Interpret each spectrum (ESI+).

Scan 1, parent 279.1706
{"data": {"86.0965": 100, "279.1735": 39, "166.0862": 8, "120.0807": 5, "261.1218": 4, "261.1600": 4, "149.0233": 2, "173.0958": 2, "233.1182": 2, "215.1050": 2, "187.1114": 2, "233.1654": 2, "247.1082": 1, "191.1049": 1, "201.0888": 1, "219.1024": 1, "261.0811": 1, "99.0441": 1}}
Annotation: Putatively H-Leu-Phe-OH (C15H22N2O3, [M+H]+): CC(C)CC(N)C(=O)NC(Cc1ccccc1)C(=O)O No standard was run, so an isomer is possible. (Organic acids and derivatives > Carboxylic acids and derivatives). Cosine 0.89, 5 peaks. tR 4.3 min.
Peaks:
- 279.1735 C15H23N2O3+ precursor
- 233.1654 C14H21N2O+ (loss of CH2O2)
- 166.0862 C9H12NO2+
- 149.0233 C8H5O3+
- 120.0807 C8H10N+
- 86.0965 C5H12N+

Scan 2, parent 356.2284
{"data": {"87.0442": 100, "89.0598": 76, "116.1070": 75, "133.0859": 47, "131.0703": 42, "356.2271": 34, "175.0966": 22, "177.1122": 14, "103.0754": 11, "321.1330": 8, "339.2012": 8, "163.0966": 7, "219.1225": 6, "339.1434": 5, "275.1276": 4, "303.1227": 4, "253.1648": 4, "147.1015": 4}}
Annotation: Composition C15H34NO8+; not identified further. Estimated probability 0.97. tR 4.3 min.
Peaks:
- 356.2271 C15H34NO8+ precursor
- 339.2012 C15H31O8+ (loss of NH3)
- 177.1122 C8H17O4+
- 175.0966 C8H15O4+
- 163.0966 C7H15O4+
- 133.0859 C6H13O3+
- 131.0703 C6H11O3+
- 103.0754 C5H11O2+
- 89.0598 C4H9O2+
- 87.0442 C4H7O2+

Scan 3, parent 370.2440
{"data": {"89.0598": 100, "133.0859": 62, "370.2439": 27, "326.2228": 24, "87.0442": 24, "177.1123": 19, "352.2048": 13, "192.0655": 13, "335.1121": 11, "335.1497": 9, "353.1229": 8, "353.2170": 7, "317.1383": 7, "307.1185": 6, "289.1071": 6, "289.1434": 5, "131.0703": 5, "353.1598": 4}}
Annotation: Composition C16H36NO8+; not identified further. Another ion of the same compound would help confirm this. Estimated probability 0.94. tR 4.3 min.
Peaks:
- 370.2439 C16H36NO8+ precursor
- 353.2170 C16H33O8+ (loss of NH3)
- 177.1123 C8H17O4+
- 133.0859 C6H13O3+
- 131.0703 C6H11O3+
- 89.0598 C4H9O2+
- 87.0442 C4H7O2+

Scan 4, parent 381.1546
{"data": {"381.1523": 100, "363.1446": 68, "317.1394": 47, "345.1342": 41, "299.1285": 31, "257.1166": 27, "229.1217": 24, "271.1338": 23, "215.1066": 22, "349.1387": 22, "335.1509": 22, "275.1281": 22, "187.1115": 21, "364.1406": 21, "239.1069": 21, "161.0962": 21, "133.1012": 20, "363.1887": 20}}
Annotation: Likely formula C19H24O8 ([M+H]+, ion C19H25O8+). Estimated probability 0.92. tR 4.5 min.
Peaks:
- 381.1523 C19H25O8+ precursor
- 363.1446 C19H23O7+ (loss of H2O)
- 345.1342 C19H21O6+ (loss of 2 H2O)
- 317.1394 C18H21O5+ (loss of CH2O2 + H2O)
- 299.1285 C18H19O4+ (loss of CH6O4)
- 275.1281 C16H19O4+
- 271.1338 C17H19O3+
- 257.1166 C16H17O3+
- 239.1069 C16H15O2+
- 229.1217 C15H17O2+
- 215.1066 C14H15O2+
- 187.1115 C13H15O+
- 161.0962 C11H13O+
- 133.1012 C10H13+

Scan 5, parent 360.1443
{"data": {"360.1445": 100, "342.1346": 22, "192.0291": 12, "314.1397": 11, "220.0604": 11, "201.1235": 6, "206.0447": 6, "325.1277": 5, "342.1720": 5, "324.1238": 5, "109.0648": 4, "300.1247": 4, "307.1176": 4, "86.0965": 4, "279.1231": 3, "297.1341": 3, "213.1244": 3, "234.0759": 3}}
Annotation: Composition C19H22NO6+; not identified further. Estimated probability 0.94. tR 4.5 min.
Peaks:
- 360.1445 C19H22NO6+ precursor
- 342.1346 C19H20NO5+ (loss of H2O)
- 324.1238 C19H18NO4+ (loss of 2 H2O)
- 314.1397 C18H20NO4+ (loss of CH2O2)
- 307.1176 C16H19O6+ (loss of C3H3N)
- 279.1231 C15H19O5+ (loss of C4H3NO)
- 234.0759 C12H12NO4+
- 220.0604 C11H10NO4+
- 206.0447 C10H8NO4+
- 192.0291 C9H6NO4+
- 109.0648 C7H9O+
- 86.0965 C5H12N+

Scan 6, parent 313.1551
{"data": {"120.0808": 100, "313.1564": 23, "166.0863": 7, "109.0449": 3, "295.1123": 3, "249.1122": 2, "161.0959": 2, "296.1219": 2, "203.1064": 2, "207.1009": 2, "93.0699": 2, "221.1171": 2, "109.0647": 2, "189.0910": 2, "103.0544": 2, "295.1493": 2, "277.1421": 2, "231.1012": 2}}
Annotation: Phe-Phe, NC(Cc1ccccc1)C(=O)NC(Cc1ccccc1)C(=O)O or a close isomer (C18H20N2O3, [M+H]+). Likely class: Carboxylic acids and derivatives. Estimated probability 0.92. tR 4.8 min.
Structure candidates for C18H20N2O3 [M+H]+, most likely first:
- 0.92 Phe-Phe, NC(Cc1ccccc1)C(=O)NC(Cc1ccccc1)C(=O)O
- 0.08 not listed
Peaks:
- 313.1564 C18H21N2O3+ precursor
- 166.0863 C9H12NO2+
- 120.0808 C8H10N+

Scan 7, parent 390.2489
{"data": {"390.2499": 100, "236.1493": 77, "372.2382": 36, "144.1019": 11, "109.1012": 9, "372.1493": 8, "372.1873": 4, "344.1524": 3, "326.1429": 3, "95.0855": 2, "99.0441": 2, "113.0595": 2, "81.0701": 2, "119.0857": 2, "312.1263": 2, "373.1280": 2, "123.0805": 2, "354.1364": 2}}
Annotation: Tentative composition C19H36NO7+. Estimated probability 0.59. tR 4.8 min.
Peaks:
- 390.2499 C19H36NO7+ precursor
- 372.2382 C19H34NO6+ (loss of H2O)
- 236.1493 C10H22NO5+
- 144.1019 C7H14NO2+
- 109.1012 C8H13+

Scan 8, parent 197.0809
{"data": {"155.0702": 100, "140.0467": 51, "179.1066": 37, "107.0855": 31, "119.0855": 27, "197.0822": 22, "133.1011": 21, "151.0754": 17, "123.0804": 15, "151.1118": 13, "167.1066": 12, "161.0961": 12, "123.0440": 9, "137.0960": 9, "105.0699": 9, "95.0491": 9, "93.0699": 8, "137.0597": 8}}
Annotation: Likely formula C10H12O4 ([M+H]+, ion C10H13O4+). Estimated probability 0.97. tR 4.8 min.
Structure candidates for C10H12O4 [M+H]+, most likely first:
- 0.15 3',5'-Dimethoxy-4'-hydroxyacetophenone, COc1cc(C(C)=O)cc(OC)c1O
- 0.04 1-(3-hydroxy-4,5-dimethoxyphenyl)ethanone, COc1cc(C(C)=O)cc(O)c1OC
- 0.81 not listed
Peaks:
- 197.0822 C10H13O4+ precursor
- 155.0702 C8H11O3+ (loss of C2H2O)
- 151.0754 C9H11O2+ (loss of CH2O2)
- 140.0467 C7H8O3+•
- 137.0597 C8H9O2+ (loss of C2H4O2)
- 123.0804 C8H11O+ (loss of C2H2O3)
- 123.0440 C7H7O2+ (loss of C3H6O2)
- 119.0855 C9H11+ (loss of CH2O4)
- 107.0855 C8H11+ (loss of C2H2O4)
- 105.0699 C8H9+ (loss of C2H4O4)
- 95.0491 C6H7O+
- 93.0699 C7H9+

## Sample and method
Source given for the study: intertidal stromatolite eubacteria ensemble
Instrument: Q Exactive
Sample metadata: material: pool water (dissolved organic matter); extract: methanol (100%); setting: stromatolite barrage pool; method: C18 reverse phase, positive ESI, Q Exactive; site: S2
Study: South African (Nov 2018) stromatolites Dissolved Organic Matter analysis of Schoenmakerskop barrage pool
